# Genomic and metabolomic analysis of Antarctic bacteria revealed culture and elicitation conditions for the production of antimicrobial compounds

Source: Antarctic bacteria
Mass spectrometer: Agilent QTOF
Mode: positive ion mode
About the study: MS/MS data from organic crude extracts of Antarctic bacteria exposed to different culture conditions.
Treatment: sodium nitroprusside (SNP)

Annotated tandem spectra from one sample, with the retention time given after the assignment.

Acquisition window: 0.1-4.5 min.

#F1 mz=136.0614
strong (>30%): 119.035 [C5H3N4+ loss of NH3] 136.062 [C5H6N5+ (precursor)]
medium (5-30%): 55.027 67.030 [C3H3N2+ loss of C2H3N3] 81.937 91.052 92.024 [C4H2N3+ loss of CH4N2] 92.049 94.041 [C4H4N3+ loss of CH2N2] 94.065 109.051 [C4H5N4+ loss of HCN] 120.036
weak (<5%): 53.003 55.933 56.029 63.023 65.016 65.034 68.030 77.044 80.993 82.059 84.908 93.054 95.041 107.056 107.069 122.075
Annotation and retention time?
Ion formula C5H6N5+; adduct and structure open. Class: Imidazopyrimidines. tR 0.8 min.

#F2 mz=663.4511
strong (>30%): 439.199 495.264 [C30H40O4P+] 496.269 551.326 [C34H48O4P+]
medium (5-30%): 57.071 327.076 383.140 [C22H24O4P+] 384.145 440.205 497.268 552.332 553.338 607.387 [C38H56O4P+ loss of C4H8] 608.391
weak (<5%): 58.073 87.042 89.112 147.116 271.091 289.098 292.786 307.103 343.130 345.164 441.208 495.498 609.398 663.444 [C42H64O4P+ (precursor)]
Annotation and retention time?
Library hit: Tris(2,4-di-tert-butylphenyl)phosphate; C42H63O4P; [M+H]+; CC(C)(C)c1ccc(OP(=O)(Oc2ccc(C(C)(C)C)cc2C(C)(C)C)Oc2ccc(C(C)(C)C)cc2C(C)(C)C)c(C(C)(C)C)c1. tR 3.9 min.

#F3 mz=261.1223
strong (>30%): 70.065 [C4H8N+] 261.124 [C14H17N2O3+ (precursor)]
medium (5-30%): 86.059 107.049 [C7H7O+] 136.075 [C8H10NO+]
weak (<5%): 71.066 87.064 91.056 108.056 113.068 120.080 121.059 125.074 131.082 138.059 145.048 154.071 155.083 165.074 169.063 181.131 197.129 216.105 227.063 233.127 [C13H17N2O2+ loss of CO] 244.084 245.096 246.284
Identity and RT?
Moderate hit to cyclo(tyrosyl-prolyl), O=C1C(Cc2ccc(O)cc2)N=C(O)C2CCCN12; C14H16N2O3 as [M+H]+. The formula is firmer than the structure. tR 0.9 min.

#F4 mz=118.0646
strong (>30%): 91.054 [C7H7+ loss of HCN] 118.066 [C8H8N+ (precursor)]
medium (5-30%): 58.064 90.045 92.058 103.055
weak (<5%): 51.023 54.034 59.071 65.042 77.038 [C6H5+ loss of C2H3N] 80.049 90.901 91.927 94.038 102.044 104.056 105.070
Identity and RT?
Ion formula C8H8N+; adduct and structure open. tR 1.4 min.

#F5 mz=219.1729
strong (>30%): 57.069 [C4H9+] 203.144 [C14H19O+ loss of CH4] 219.172 [C15H23O+ (precursor)]
medium (5-30%): 67.055 [C5H7+] 71.049 [C4H7O+] 71.083 77.039 [C6H5+] 109.064 [C7H9O+] 116.077 119.085 [C9H11+] 131.100 133.099 [C10H13+ loss of C5H10O] 135.078 135.120 147.079 [C10H11O+ loss of C5H12] 147.116 [C11H15+ loss of C4H8O] 158.104 159.077 160.090 161.090 164.047 175.109 176.148 177.087 185.127 188.122 204.147 205.153
Annotation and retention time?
Ion formula C15H23O+; adduct and structure open. tR 1.8 min.
